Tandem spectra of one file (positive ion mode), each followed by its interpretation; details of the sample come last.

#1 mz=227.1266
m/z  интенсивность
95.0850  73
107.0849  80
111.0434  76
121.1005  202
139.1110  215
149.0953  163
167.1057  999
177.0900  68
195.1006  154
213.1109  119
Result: C12H19O4+; most likely C12H18O4 as [M+H]+. No structure assigned. Observed at 450 s.
Peak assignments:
  95.0850 = C7H11+ (loss of C5H8O4)
  107.0849 = C8H11+ (loss of C4H8O4)
  111.0434 = C6H7O2+ (loss of C6H12O2)
  121.1005 = C9H13+ (loss of C3H6O4)
  139.1110 = C9H15O+ (loss of C3H4O3)
  149.0953 = C10H13O+ (loss of C2H6O3)
  167.1057 = C10H15O2+ (loss of C2H4O2)
  177.0900 = C11H13O2+ (loss of CH6O2)
  195.1006 = C11H15O3+ (loss of CH4O)
  213.1109 = C11H17O4+ (loss of CH2)

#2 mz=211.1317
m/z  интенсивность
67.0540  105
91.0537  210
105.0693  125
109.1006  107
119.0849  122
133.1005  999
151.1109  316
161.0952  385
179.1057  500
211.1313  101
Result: Ion formula C12H19O3+; adduct and structure open. Observed at 445 s.
Peak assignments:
  67.0540 = C5H7+ (loss of C7H12O3)
  91.0537 = C7H7+ (loss of C5H12O3)
  105.0693 = C8H9+ (loss of C4H10O3)
  109.1006 = C8H13+ (loss of C4H6O3)
  119.0849 = C9H11+ (loss of C3H8O3)
  133.1005 = C10H13+ (loss of C2H6O3)
  151.1109 = C10H15O+ (loss of C2H4O2)
  161.0952 = C11H13O+ (loss of CH6O2)
  179.1057 = C11H15O2+ (loss of CH4O)
  211.1313 = precursor

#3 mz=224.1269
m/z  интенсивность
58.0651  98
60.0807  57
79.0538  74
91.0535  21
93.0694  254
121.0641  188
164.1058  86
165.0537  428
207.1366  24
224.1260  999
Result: Ion formula C12H18NO3+; adduct and structure open. Observed at 421 s.
Peak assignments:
  58.0651 = C3H8N+ (loss of C9H10O3)
  60.0807 = C3H10N+ (loss of C9H8O3)
  79.0538 = C6H7+ (loss of C6H11NO3)
  91.0535 = C7H7+ (loss of C5H11NO3)
  93.0694 = C7H9+ (loss of C5H9NO3)
  121.0641 = C8H9O+ (loss of C4H9NO2)
  164.1058 = C10H14NO+ (loss of C2H4O2)
  165.0537 = C9H9O3+ (loss of C3H9N)
  224.1260 = precursor

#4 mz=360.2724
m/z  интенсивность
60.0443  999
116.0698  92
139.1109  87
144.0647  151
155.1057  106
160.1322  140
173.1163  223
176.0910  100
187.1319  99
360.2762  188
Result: C19H38NO5+; most likely C19H37NO5 as [M+H]+. No structure assigned. Observed at 425 s.
Peak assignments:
  60.0443 = C2H6NO+
  116.0698 = C5H10NO2+
  139.1109 = C9H15O+
  144.0647 = C6H10NO3+
  155.1057 = C9H15O2+
  160.1322 = C8H18NO2+
  173.1163 = C9H17O3+ (loss of C10H21NO2)
  176.0910 = C7H14NO4+ (loss of C12H24O)
  187.1319 = C10H19O3+ (loss of C9H19NO2)
  360.2762 = precursor

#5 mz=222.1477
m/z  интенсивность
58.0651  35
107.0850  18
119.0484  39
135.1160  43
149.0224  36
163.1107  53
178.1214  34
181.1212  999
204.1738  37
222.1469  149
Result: Tentative composition C13H20NO2+. Observed at 433 s.
Peak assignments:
  135.1160 = C10H15+ (loss of C3H5NO2)
  163.1107 = C11H15O+ (loss of C2H5NO)
  181.1212 = C11H17O2+ (loss of C2H3N)
  222.1469 = precursor

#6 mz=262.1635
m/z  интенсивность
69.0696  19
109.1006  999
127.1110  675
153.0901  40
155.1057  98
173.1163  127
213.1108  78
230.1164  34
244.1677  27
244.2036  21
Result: Ion formula C12H24NO5+; adduct and structure open. Observed at 423 s.
Peak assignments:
  109.1006 = C8H13+ (loss of C4H11NO5)
  127.1110 = C8H15O+ (loss of C4H9NO4)
  153.0901 = C9H13O2+ (loss of C3H11NO3)
  155.1057 = C9H15O2+ (loss of C3H9NO3)
  173.1163 = C9H17O3+ (loss of C3H7NO2)
  213.1108 = C11H17O4+ (loss of CH7NO)

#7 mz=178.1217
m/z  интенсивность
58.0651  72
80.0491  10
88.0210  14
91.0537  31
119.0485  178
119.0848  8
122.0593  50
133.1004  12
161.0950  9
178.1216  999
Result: Ion formula C11H16NO+; adduct and structure open. Observed at 428 s.
Peak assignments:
  58.0651 = C3H8N+ (loss of C8H8O)
  80.0491 = C5H6N+ (loss of C6H10O)
  91.0537 = C7H7+ (loss of C4H9NO)
  119.0485 = C8H7O+ (loss of C3H9N)
  119.0848 = C9H11+ (loss of C2H5NO)
  122.0593 = C7H8NO+ (loss of C4H8)
  133.1004 = C10H13+ (loss of CH3NO)
  161.0950 = C11H13O+ (loss of NH3)
  178.1216 = precursor
Possible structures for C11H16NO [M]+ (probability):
  (2-formylphenyl)methyl-trimethylazanium, C[N+](C)(C)Cc1ccccc1C=O 0.16
  trimethyl(phenacyl)azanium, C[N+](C)(C)CC(=O)c1ccccc1 0.09
  (3-formylphenyl)methyl-trimethylazanium, C[N+](C)(C)Cc1cccc(C=O)c1 0.06
  other 0.69

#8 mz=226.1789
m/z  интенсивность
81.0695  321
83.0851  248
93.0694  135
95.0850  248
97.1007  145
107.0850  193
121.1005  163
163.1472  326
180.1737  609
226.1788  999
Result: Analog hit: FA 13:1;O2 | [M+H-H2O]+ | delta -0.9840 | +HN -O. That gives C13H24NO2+. Likely change: O replaced by NH (such as acid to amide). The scaffold is a hypothesis. Observed at 440 s.
Peak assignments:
  81.0695 = C6H9+ (loss of C7H15NO2)
  83.0851 = C6H11+ (loss of C7H13NO2)
  93.0694 = C7H9+ (loss of C6H15NO2)
  95.0850 = C7H11+ (loss of C6H13NO2)
  97.1007 = C7H13+ (loss of C6H11NO2)
  107.0850 = C8H11+ (loss of C5H13NO2)
  121.1005 = C9H13+ (loss of C4H11NO2)
  163.1472 = C12H19+ (loss of CH5NO2)
  180.1737 = C12H22N+ (loss of CH2O2)
  226.1788 = precursor

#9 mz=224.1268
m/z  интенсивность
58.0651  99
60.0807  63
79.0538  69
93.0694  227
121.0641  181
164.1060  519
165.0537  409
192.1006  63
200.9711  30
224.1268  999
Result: Ion formula C12H18NO3+; adduct and structure open. Observed at 434 s.
Peak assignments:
  58.0651 = C3H8N+ (loss of C9H10O3)
  60.0807 = C3H10N+ (loss of C9H8O3)
  79.0538 = C6H7+ (loss of C6H11NO3)
  93.0694 = C7H9+ (loss of C5H9NO3)
  121.0641 = C8H9O+ (loss of C4H9NO2)
  164.1060 = C10H14NO+ (loss of C2H4O2)
  165.0537 = C9H9O3+ (loss of C3H9N)
  192.1006 = C11H14NO2+ (loss of CH4O)
  224.1268 = precursor

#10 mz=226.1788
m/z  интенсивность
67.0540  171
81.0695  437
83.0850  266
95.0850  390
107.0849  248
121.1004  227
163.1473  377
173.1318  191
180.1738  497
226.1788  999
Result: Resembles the [M+H-H2O]+ spectrum of FA 13:1;O2 (m/z 227.1642); the precursor differs by +HN -O. That gives C13H24NO2+. Most simply O replaced by NH (such as acid to amide), position undetermined. The scaffold is a hypothesis. Observed at 434 s.
Peak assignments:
  67.0540 = C5H7+ (loss of C8H17NO2)
  81.0695 = C6H9+ (loss of C7H15NO2)
  83.0850 = C6H11+ (loss of C7H13NO2)
  95.0850 = C7H11+ (loss of C6H13NO2)
  107.0849 = C8H11+ (loss of C5H13NO2)
  121.1004 = C9H13+ (loss of C4H11NO2)
  163.1473 = C12H19+ (loss of CH5NO2)
  180.1738 = C12H22N+ (loss of CH2O2)
  226.1788 = precursor

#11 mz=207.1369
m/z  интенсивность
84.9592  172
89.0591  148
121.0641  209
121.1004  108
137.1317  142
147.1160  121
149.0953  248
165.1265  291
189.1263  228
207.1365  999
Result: Ion formula C13H19O2+; adduct and structure open. Observed at 428 s.
Peak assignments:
  121.0641 = C8H9O+ (loss of C5H10O)
  121.1004 = C9H13+ (loss of C4H6O2)
  137.1317 = C10H17+ (loss of C3H2O2)
  147.1160 = C11H15+ (loss of C2H4O2)
  149.0953 = C10H13O+ (loss of C3H6O)
  165.1265 = C11H17O+ (loss of C2H2O)
  189.1263 = C13H17O+ (loss of H2O)
  207.1365 = precursor

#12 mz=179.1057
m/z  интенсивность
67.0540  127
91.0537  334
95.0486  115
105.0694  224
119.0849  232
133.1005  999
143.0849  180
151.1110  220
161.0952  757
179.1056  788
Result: Ion formula C11H15O2+; adduct and structure open. Observed at 445 s.
Peak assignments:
  67.0540 = C5H7+ (loss of C6H8O2)
  91.0537 = C7H7+ (loss of C4H8O2)
  95.0486 = C6H7O+ (loss of C5H8O)
  105.0694 = C8H9+ (loss of C3H6O2)
  119.0849 = C9H11+ (loss of C2H4O2)
  133.1005 = C10H13+ (loss of CH2O2)
  143.0849 = C11H11+ (loss of 2 H2O)
  151.1110 = C10H15O+ (loss of CO)
  161.0952 = C11H13O+ (loss of H2O)
  179.1056 = precursor

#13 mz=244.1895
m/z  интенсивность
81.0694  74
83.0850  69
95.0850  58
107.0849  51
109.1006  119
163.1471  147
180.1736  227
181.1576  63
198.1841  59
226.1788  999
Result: C13H26NO3+; most likely C13H25NO3 as [M+H]+. No structure assigned. Class: Fatty Acyls. Observed at 422 s.
Peak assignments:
  81.0694 = C6H9+ (loss of C7H17NO3)
  83.0850 = C6H11+ (loss of C7H15NO3)
  95.0850 = C7H11+ (loss of C6H15NO3)
  107.0849 = C8H11+ (loss of C5H15NO3)
  109.1006 = C8H13+ (loss of C5H13NO3)
  163.1471 = C12H19+ (loss of CH7NO3)
  180.1736 = C12H22N+ (loss of CH2O2 + H2O)
  181.1576 = C12H21O+ (loss of CH5NO2)
  198.1841 = C12H24NO+ (loss of CH2O2)
  226.1788 = C13H24NO2+ (loss of H2O)
Possible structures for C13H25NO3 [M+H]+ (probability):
  13-amino-13-oxotridecanoic acid, NC(=O)CCCCCCCCCCCC(=O)O (in silico) 0.21
  other 0.79

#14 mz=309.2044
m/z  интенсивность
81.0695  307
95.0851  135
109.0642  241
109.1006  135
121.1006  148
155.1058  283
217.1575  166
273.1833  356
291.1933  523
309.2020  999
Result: Unknown. Observed at 437 s.

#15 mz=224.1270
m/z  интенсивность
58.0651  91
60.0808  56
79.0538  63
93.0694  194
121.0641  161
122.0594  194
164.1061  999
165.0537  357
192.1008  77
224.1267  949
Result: Ion formula C12H18NO3+; adduct and structure open. Observed at 447 s.
Peak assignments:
  58.0651 = C3H8N+ (loss of C9H10O3)
  60.0808 = C3H10N+ (loss of C9H8O3)
  79.0538 = C6H7+ (loss of C6H11NO3)
  93.0694 = C7H9+ (loss of C5H9NO3)
  121.0641 = C8H9O+ (loss of C4H9NO2)
  122.0594 = C7H8NO+ (loss of C5H10O2)
  164.1061 = C10H14NO+ (loss of C2H4O2)
  165.0537 = C9H9O3+ (loss of C3H9N)
  192.1008 = C11H14NO2+ (loss of CH4O)
  224.1267 = precursor

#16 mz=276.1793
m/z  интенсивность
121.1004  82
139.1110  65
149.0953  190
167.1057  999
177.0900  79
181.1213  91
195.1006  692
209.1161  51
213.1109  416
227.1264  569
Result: Ion formula C13H26NO5+; adduct and structure open. Observed at 449 s.
Peak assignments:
  121.1004 = C9H13+ (loss of C4H13NO5)
  139.1110 = C9H15O+ (loss of C4H11NO4)
  149.0953 = C10H13O+ (loss of C3H13NO4)
  167.1057 = C10H15O2+ (loss of C3H11NO3)
  177.0900 = C11H13O2+ (loss of C2H13NO3)
  181.1213 = C11H17O2+ (loss of C2H9NO3)
  195.1006 = C11H15O3+ (loss of C2H11NO2)
  209.1161 = C12H17O3+ (loss of CH9NO2)
  213.1109 = C11H17O4+ (loss of C2H9NO)
  227.1264 = C12H19O4+ (loss of CH7NO)

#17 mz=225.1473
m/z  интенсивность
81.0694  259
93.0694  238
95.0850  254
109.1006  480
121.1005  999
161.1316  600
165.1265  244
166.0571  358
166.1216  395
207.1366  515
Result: Ion formula C13H21O3+; adduct and structure open. Observed at 427 s.
Peak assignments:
  81.0694 = C6H9+ (loss of C7H12O3)
  93.0694 = C7H9+ (loss of C6H12O3)
  95.0850 = C7H11+ (loss of C6H10O3)
  109.1006 = C8H13+ (loss of C5H8O3)
  121.1005 = C9H13+ (loss of C4H8O3)
  161.1316 = C12H17+ (loss of CH2O2 + H2O)
  165.1265 = C11H17O+ (loss of C2H4O2)
  207.1366 = C13H19O2+ (loss of H2O)

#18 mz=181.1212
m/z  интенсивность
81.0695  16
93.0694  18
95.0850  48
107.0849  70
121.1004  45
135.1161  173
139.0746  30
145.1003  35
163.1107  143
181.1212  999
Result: Dihydroactinidiolide, C11H16O2, [M+H]+, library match (level 2). SMILES CC1(C)CCCC2(C)OC(=O)C=C12. Class: Organoheterocyclic compounds / Benzofurans. Observed at 432 s.
Peak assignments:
  81.0695 = C6H9+ (loss of C5H8O2)
  93.0694 = C7H9+ (loss of C4H8O2)
  95.0850 = C7H11+ (loss of C4H6O2)
  107.0849 = C8H11+ (loss of C3H6O2)
  121.1004 = C9H13+ (loss of C2H4O2)
  135.1161 = C10H15+ (loss of CH2O2)
  139.0746 = C8H11O2+ (loss of C3H6)
  145.1003 = C11H13+ (loss of 2 H2O)
  163.1107 = C11H15O+ (loss of H2O)
  181.1212 = precursor

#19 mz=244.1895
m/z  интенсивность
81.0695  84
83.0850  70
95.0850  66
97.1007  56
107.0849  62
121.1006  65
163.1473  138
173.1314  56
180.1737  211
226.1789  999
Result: C13H26NO3+; most likely C13H25NO3 as [M+H]+. No structure assigned. Class: Fatty Acyls. Observed at 440 s.
Peak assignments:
  81.0695 = C6H9+ (loss of C7H17NO3)
  83.0850 = C6H11+ (loss of C7H15NO3)
  95.0850 = C7H11+ (loss of C6H15NO3)
  97.1007 = C7H13+ (loss of C6H13NO3)
  107.0849 = C8H11+ (loss of C5H15NO3)
  121.1006 = C9H13+ (loss of C4H13NO3)
  163.1473 = C12H19+ (loss of CH7NO3)
  173.1314 = C13H17+ (loss of H9NO3)
  180.1737 = C12H22N+ (loss of CH2O2 + H2O)
  226.1789 = C13H24NO2+ (loss of H2O)
Possible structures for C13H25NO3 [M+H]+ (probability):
  13-amino-13-oxotridecanoic acid, NC(=O)CCCCCCCCCCCC(=O)O (in silico) 0.21
  other 0.79

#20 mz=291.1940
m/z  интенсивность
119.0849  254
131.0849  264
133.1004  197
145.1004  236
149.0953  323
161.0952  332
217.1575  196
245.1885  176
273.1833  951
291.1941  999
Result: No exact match. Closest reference: FA 18:2;O3 ([M+H-2H2O]+ 293.2111), shifted by -2.0157 (-H2). That gives C18H27O3+. The formula is firmer than the structure. Observed at 446 s.
Peak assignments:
  119.0849 = C9H11+ (loss of C9H16O3)
  131.0849 = C10H11+ (loss of C8H16O3)
  133.1004 = C10H13+ (loss of C8H14O3)
  145.1004 = C11H13+ (loss of C7H14O3)
  149.0953 = C10H13O+ (loss of C8H14O2)
  161.0952 = C11H13O+ (loss of C7H14O2)
  245.1885 = C17H25O+ (loss of CH2O2)
  273.1833 = C18H25O2+ (loss of H2O)
  291.1941 = precursor

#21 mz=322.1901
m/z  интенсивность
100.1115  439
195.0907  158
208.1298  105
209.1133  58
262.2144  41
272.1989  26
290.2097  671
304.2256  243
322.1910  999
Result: Not annotated. Observed at 447 s.

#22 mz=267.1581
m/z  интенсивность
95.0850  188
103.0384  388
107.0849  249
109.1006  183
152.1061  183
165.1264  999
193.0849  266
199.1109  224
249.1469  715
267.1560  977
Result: Ion formula C15H23O4+; adduct and structure open. Observed at 455 s.
Peak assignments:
  95.0850 = C7H11+ (loss of C8H12O4)
  103.0384 = C4H7O3+ (loss of C11H16O)
  107.0849 = C8H11+ (loss of C7H12O4)
  109.1006 = C8H13+ (loss of C7H10O4)
  165.1264 = C11H17O+ (loss of C4H6O3)
  193.0849 = C11H13O3+ (loss of C4H10O)
  199.1109 = C14H15O+ (loss of CH8O3)
  249.1469 = C15H21O3+ (loss of H2O)
  267.1560 = precursor

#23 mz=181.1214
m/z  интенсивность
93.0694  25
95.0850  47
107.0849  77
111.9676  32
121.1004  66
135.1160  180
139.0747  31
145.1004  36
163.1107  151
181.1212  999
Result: C11H16O2, seen as [M+H]+. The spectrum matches Dihydroactinidiolide, CC1(C)CCCC2(C)OC(=O)C=C12 (MSI level 2). Belongs to Benzofurans. Observed at 444 s.
Peak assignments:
  93.0694 = C7H9+ (loss of C4H8O2)
  95.0850 = C7H11+ (loss of C4H6O2)
  107.0849 = C8H11+ (loss of C3H6O2)
  121.1004 = C9H13+ (loss of C2H4O2)
  135.1160 = C10H15+ (loss of CH2O2)
  139.0747 = C8H11O2+ (loss of C3H6)
  145.1004 = C11H13+ (loss of 2 H2O)
  163.1107 = C11H15O+ (loss of H2O)
  181.1212 = precursor

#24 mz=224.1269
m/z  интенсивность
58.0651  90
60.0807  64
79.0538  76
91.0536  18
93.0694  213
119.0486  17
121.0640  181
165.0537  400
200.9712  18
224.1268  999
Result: Ion formula C12H18NO3+; adduct and structure open. Observed at 427 s.
Peak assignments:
  58.0651 = C3H8N+ (loss of C9H10O3)
  60.0807 = C3H10N+ (loss of C9H8O3)
  79.0538 = C6H7+ (loss of C6H11NO3)
  91.0536 = C7H7+ (loss of C5H11NO3)
  93.0694 = C7H9+ (loss of C5H9NO3)
  119.0486 = C8H7O+ (loss of C4H11NO2)
  121.0640 = C8H9O+ (loss of C4H9NO2)
  165.0537 = C9H9O3+ (loss of C3H9N)
  224.1268 = precursor

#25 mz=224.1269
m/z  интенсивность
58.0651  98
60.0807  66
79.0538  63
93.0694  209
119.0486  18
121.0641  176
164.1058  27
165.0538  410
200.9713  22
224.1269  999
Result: Ion formula C12H18NO3+; adduct and structure open. Observed at 440 s.
Peak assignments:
  58.0651 = C3H8N+ (loss of C9H10O3)
  60.0807 = C3H10N+ (loss of C9H8O3)
  79.0538 = C6H7+ (loss of C6H11NO3)
  93.0694 = C7H9+ (loss of C5H9NO3)
  119.0486 = C8H7O+ (loss of C4H11NO2)
  121.0641 = C8H9O+ (loss of C4H9NO2)
  164.1058 = C10H14NO+ (loss of C2H4O2)
  165.0538 = C9H9O3+ (loss of C3H9N)
  224.1269 = precursor

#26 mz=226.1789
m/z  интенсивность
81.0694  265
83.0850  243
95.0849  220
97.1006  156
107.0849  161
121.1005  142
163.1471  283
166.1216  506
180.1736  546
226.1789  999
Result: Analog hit: FA 13:1;O2 | [M+H-H2O]+ | delta -0.9840 | +HN -O. That gives C13H24NO2+. The formula is firmer than the structure. Observed at 428 s.
Peak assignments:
  81.0694 = C6H9+ (loss of C7H15NO2)
  83.0850 = C6H11+ (loss of C7H13NO2)
  95.0849 = C7H11+ (loss of C6H13NO2)
  97.1006 = C7H13+ (loss of C6H11NO2)
  107.0849 = C8H11+ (loss of C5H13NO2)
  121.1005 = C9H13+ (loss of C4H11NO2)
  163.1471 = C12H19+ (loss of CH5NO2)
  180.1736 = C12H22N+ (loss of CH2O2)
  226.1789 = precursor

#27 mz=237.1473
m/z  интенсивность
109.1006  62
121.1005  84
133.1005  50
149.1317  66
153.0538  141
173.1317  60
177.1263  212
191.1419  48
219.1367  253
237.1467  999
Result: Ion formula C14H21O3+; adduct and structure open. Observed at 426 s.
Peak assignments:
  109.1006 = C8H13+ (loss of C6H8O3)
  121.1005 = C9H13+ (loss of C5H8O3)
  133.1005 = C10H13+ (loss of C4H8O3)
  149.1317 = C11H17+ (loss of C3H4O3)
  153.0538 = C8H9O3+ (loss of C6H12)
  173.1317 = C13H17+ (loss of CH2O2 + H2O)
  177.1263 = C12H17O+ (loss of C2H4O2)
  191.1419 = C13H19O+ (loss of CH2O2)
  219.1367 = C14H19O2+ (loss of H2O)
  237.1467 = precursor

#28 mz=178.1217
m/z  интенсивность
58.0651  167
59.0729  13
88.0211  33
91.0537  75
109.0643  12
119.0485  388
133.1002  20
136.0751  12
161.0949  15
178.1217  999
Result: Ion formula C11H16NO+; adduct and structure open. Observed at 440 s.
Peak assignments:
  58.0651 = C3H8N+ (loss of C8H8O)
  91.0537 = C7H7+ (loss of C4H9NO)
  119.0485 = C8H7O+ (loss of C3H9N)
  133.1002 = C10H13+ (loss of CH3NO)
  178.1217 = precursor
Possible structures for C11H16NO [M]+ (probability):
  (3-formylphenyl)methyl-trimethylazanium, C[N+](C)(C)Cc1cccc(C=O)c1 0.18
  (2-formylphenyl)methyl-trimethylazanium, C[N+](C)(C)Cc1ccccc1C=O 0.18
  trimethyl(phenacyl)azanium, C[N+](C)(C)CC(=O)c1ccccc1 0.16
  (4-formylphenyl)methyl-trimethylazanium, C[N+](C)(C)Cc1ccc(C=O)cc1 0.04
  other 0.44

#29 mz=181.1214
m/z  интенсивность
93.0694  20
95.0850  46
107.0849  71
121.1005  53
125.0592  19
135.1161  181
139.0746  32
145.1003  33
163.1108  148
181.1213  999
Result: C11H16O2, seen as [M+H]+. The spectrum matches Dihydroactinidiolide, CC1(C)CCCC2(C)OC(=O)C=C12 (MSI level 2). Belongs to Organoheterocyclic compounds > Benzofurans. Observed at 438 s.
Peak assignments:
  93.0694 = C7H9+ (loss of C4H8O2)
  95.0850 = C7H11+ (loss of C4H6O2)
  107.0849 = C8H11+ (loss of C3H6O2)
  121.1005 = C9H13+ (loss of C2H4O2)
  125.0592 = C7H9O2+ (loss of C4H8)
  135.1161 = C10H15+ (loss of CH2O2)
  139.0746 = C8H11O2+ (loss of C3H6)
  145.1003 = C11H13+ (loss of 2 H2O)
  163.1108 = C11H15O+ (loss of H2O)
  181.1213 = precursor

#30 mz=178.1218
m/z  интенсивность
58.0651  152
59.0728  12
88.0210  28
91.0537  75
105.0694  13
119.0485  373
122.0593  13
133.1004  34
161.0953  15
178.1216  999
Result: Ion formula C11H16NO+; adduct and structure open. Observed at 447 s.
Peak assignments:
  58.0651 = C3H8N+ (loss of C8H8O)
  91.0537 = C7H7+ (loss of C4H9NO)
  119.0485 = C8H7O+ (loss of C3H9N)
  133.1004 = C10H13+ (loss of CH3NO)
  178.1216 = precursor
Possible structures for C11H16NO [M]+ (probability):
  (2-formylphenyl)methyl-trimethylazanium, C[N+](C)(C)Cc1ccccc1C=O 0.16
  trimethyl(phenacyl)azanium, C[N+](C)(C)CC(=O)c1ccccc1 0.09
  (3-formylphenyl)methyl-trimethylazanium, C[N+](C)(C)Cc1cccc(C=O)c1 0.06
  other 0.69

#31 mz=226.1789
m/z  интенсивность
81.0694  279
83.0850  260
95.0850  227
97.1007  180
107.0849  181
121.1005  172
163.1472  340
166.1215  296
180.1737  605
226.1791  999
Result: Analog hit: FA 13:1;O2 | [M+H-H2O]+ | delta -0.9840 | +HN -O. That gives C13H24NO2+. Treat the relationship as a lead only. Observed at 422 s.
Peak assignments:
  81.0694 = C6H9+ (loss of C7H15NO2)
  83.0850 = C6H11+ (loss of C7H13NO2)
  95.0850 = C7H11+ (loss of C6H13NO2)
  97.1007 = C7H13+ (loss of C6H11NO2)
  107.0849 = C8H11+ (loss of C5H13NO2)
  121.1005 = C9H13+ (loss of C4H11NO2)
  163.1472 = C12H19+ (loss of CH5NO2)
  180.1737 = C12H22N+ (loss of CH2O2)
  226.1791 = precursor

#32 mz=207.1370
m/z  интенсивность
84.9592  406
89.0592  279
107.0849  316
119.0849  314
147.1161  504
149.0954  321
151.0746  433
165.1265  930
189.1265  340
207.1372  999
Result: Ion formula C13H19O2+; adduct and structure open. Observed at 437 s.
Peak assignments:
  107.0849 = C8H11+ (loss of C5H8O2)
  119.0849 = C9H11+ (loss of C4H8O2)
  147.1161 = C11H15+ (loss of C2H4O2)
  149.0954 = C10H13O+ (loss of C3H6O)
  151.0746 = C9H11O2+ (loss of C4H8)
  165.1265 = C11H17O+ (loss of C2H2O)
  189.1265 = C13H17O+ (loss of H2O)
  207.1372 = precursor

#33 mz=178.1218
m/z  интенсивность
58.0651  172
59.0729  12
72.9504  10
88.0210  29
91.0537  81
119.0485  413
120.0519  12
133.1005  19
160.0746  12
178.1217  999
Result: Ion formula C11H16NO+; adduct and structure open. Observed at 455 s.
Peak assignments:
  58.0651 = C3H8N+ (loss of C8H8O)
  91.0537 = C7H7+ (loss of C4H9NO)
  119.0485 = C8H7O+ (loss of C3H9N)
  133.1005 = C10H13+ (loss of CH3NO)
  178.1217 = precursor
Possible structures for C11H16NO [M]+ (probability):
  (3-formylphenyl)methyl-trimethylazanium, C[N+](C)(C)Cc1cccc(C=O)c1 0.18
  (2-formylphenyl)methyl-trimethylazanium, C[N+](C)(C)Cc1ccccc1C=O 0.18
  trimethyl(phenacyl)azanium, C[N+](C)(C)CC(=O)c1ccccc1 0.16
  (4-formylphenyl)methyl-trimethylazanium, C[N+](C)(C)Cc1ccc(C=O)cc1 0.04
  other 0.44

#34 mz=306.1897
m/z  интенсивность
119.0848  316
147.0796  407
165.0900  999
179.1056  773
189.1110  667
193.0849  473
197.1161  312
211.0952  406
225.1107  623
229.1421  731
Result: C14H28NO6+; most likely C14H24O6 as [M+NH4]+. No structure assigned. Observed at 444 s.
Peak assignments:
  119.0848 = C9H11+ (loss of C5H17NO6)
  147.0796 = C10H11O+ (loss of C4H17NO5)
  165.0900 = C10H13O2+ (loss of C4H15NO4)
  179.1056 = C11H15O2+ (loss of C3H13NO4)
  189.1110 = C9H17O4+ (loss of C5H11NO2)
  193.0849 = C11H13O3+ (loss of C3H15NO3)
  197.1161 = C11H17O3+ (loss of C3H11NO3)
  211.0952 = C11H15O4+ (loss of C3H13NO2)
  225.1107 = C12H17O4+ (loss of C2H11NO2)
  229.1421 = C12H21O4+ (loss of C2H7NO2)
Possible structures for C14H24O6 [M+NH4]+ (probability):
  trimethyl octane-1,1,8-tricarboxylate, COC(=O)CCCCCCCC(C(=O)OC)C(=O)OC 0.05
  COC(=O)CCCCCCC(=O)CC(OC)C(=O)OC (in silico) 0.05
  trimethyl octane-1,2,8-tricarboxylate, COC(=O)CCCCCCC(CC(=O)OC)C(=O)OC 0.03
  other 0.87

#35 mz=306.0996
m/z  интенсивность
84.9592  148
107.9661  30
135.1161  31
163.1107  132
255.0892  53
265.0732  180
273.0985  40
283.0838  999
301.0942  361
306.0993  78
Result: Unknown. Observed at 433 s.

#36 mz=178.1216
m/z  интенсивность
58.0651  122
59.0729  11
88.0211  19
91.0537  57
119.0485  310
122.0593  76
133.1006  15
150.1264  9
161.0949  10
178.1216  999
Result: Ion formula C11H16NO+; adduct and structure open. Observed at 434 s.
Peak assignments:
  58.0651 = C3H8N+ (loss of C8H8O)
  91.0537 = C7H7+ (loss of C4H9NO)
  119.0485 = C8H7O+ (loss of C3H9N)
  122.0593 = C7H8NO+ (loss of C4H8)
  133.1006 = C10H13+ (loss of CH3NO)
  178.1216 = precursor
Possible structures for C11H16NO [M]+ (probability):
  (3-formylphenyl)methyl-trimethylazanium, C[N+](C)(C)Cc1cccc(C=O)c1 0.17
  (2-formylphenyl)methyl-trimethylazanium, C[N+](C)(C)Cc1ccccc1C=O 0.17
  trimethyl(phenacyl)azanium, C[N+](C)(C)CC(=O)c1ccccc1 0.16
  (4-formylphenyl)methyl-trimethylazanium, C[N+](C)(C)Cc1ccc(C=O)cc1 0.04
  other 0.46

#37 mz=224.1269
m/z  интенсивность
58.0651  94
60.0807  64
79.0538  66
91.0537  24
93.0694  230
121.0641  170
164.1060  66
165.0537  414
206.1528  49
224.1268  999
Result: Ion formula C12H18NO3+; adduct and structure open. Observed at 453 s.
Peak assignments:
  58.0651 = C3H8N+ (loss of C9H10O3)
  60.0807 = C3H10N+ (loss of C9H8O3)
  79.0538 = C6H7+ (loss of C6H11NO3)
  91.0537 = C7H7+ (loss of C5H11NO3)
  93.0694 = C7H9+ (loss of C5H9NO3)
  121.0641 = C8H9O+ (loss of C4H9NO2)
  164.1060 = C10H14NO+ (loss of C2H4O2)
  165.0537 = C9H9O3+ (loss of C3H9N)
  224.1268 = precursor

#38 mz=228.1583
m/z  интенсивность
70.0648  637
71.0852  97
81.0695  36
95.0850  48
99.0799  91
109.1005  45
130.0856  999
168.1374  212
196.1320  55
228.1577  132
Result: C12H22NO3+; most likely C12H21NO3 as [M+H]+. No structure assigned. Class: Carboxylic acids and derivatives. Observed at 421 s.
Peak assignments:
  70.0648 = C4H8N+ (loss of C8H14O3)
  71.0852 = C5H11+ (loss of C7H11NO3)
  95.0850 = C7H11+ (loss of C5H11NO3)
  99.0799 = C6H11O+ (loss of C6H11NO2)
  109.1005 = C8H13+ (loss of C4H9NO3)
  130.0856 = C6H12NO2+ (loss of C6H10O)
  168.1374 = C10H18NO+ (loss of C2H4O2)
  196.1320 = C11H18NO2+ (loss of CH4O)
  228.1577 = precursor

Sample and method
Listed for the study as a whole: environmental samples, Synechococcus
Instrument: Q Exactive Plus
Preparation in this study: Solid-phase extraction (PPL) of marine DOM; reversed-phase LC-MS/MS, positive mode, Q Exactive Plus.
Method: positive mode MS2, Q Exactive Plus
Material: algal extract
Dataset: DOM Inter-Laboratory-LCMS-2021-Lab030
